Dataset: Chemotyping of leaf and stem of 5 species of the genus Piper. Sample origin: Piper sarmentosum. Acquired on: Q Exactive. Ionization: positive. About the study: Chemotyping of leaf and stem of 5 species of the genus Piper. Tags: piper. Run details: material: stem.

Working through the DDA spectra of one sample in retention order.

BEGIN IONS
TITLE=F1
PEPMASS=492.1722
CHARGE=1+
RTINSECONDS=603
85.029 22 C4H5O2+
105.019 16 C3H5O4+
111.044 10 C6H7O2+
127.039 16 C6H7O3+
165.055 100 C9H9O3+
179.071 21 C10H11O3+
189.039 14 C7H9O6+
191.070 32 C11H11O3+
203.070 42 C12H11O3+
205.086 23 C12H13O3+
207.065 12 C11H11O4+
209.081 41 C11H13O4+
219.065 19 C12H11O4+
221.081 13 C12H13O4+
227.091 45 C11H15O5+
233.081 27 C13H13O4+
237.076 25 C12H13O5+
247.096 11 C14H15O4+
251.091 94 C13H15O5+
257.082 25 C15H13O4+
275.092 23
287.091 10
293.102 54 C15H17O6+
299.092 13 C17H15O5+
317.102 44 C17H17O6+
335.113 35 C17H19O7+
421.110 15
439.126 12
END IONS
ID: Likely formula C20H26O13 ([M+NH4]+, ion C20H30NO13+). (p = 0.99)

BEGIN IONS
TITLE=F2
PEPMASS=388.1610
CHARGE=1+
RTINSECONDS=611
69.034 12 C4H5O+
81.034 11 C5H5O+
85.029 17 C4H5O2+
87.008 7 C3H3O3+
97.029 30 C5H5O2+
99.045 16 C5H7O2+
105.019 19 C3H5O4+
109.029 5 C6H5O2+
127.039 100 C6H7O3+
145.050 74 C6H9O4+
213.040 3
231.050 72 C9H11O7+
249.061 66 C9H13O8+
388.160 5 C17H26NO9+ (precursor)
END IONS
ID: Likely formula C17H22O9 ([M+NH4]+, ion C17H26NO9+). Class: Organooxygen compounds. (p = 0.99).
Chance of each structure for C17H22O9 [M+NH4]+: O=C(O)CC(=O)OCC1OC(OCCc2ccccc2)C(O)C(O)C1O (in silico) (0.19); other (0.81)

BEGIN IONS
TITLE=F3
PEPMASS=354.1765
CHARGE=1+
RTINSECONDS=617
69.034 9 C4H5O+
81.034 4 C5H5O+
85.029 63 C4H5O2+
87.008 15 C3H3O3+
97.029 21 C5H5O2+
99.045 7 C5H7O2+
105.019 100 C3H5O4+
109.029 20 C6H5O2+
127.039 82 C6H7O3+
145.050 38 C6H9O4+
159.029 12 C6H7O5+
213.040 3
231.050 37
248.901 3
249.061 17
319.138 5
354.175 6 C14H28NO9+ (precursor)
END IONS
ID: Likely formula C14H24O9 ([M+NH4]+, ion C14H28NO9+). Class: Fatty Acyls. (p = 1.00).
Chance of each structure for C14H24O9 [M+NH4]+: CC(C)CCOC1OC(COC(=O)CC(=O)O)C(O)C(O)C1O (in silico) (0.07); CCCCCOC1OC(COC(=O)CC(=O)O)C(O)C(O)C1O (in silico) (0.05); other (0.88)
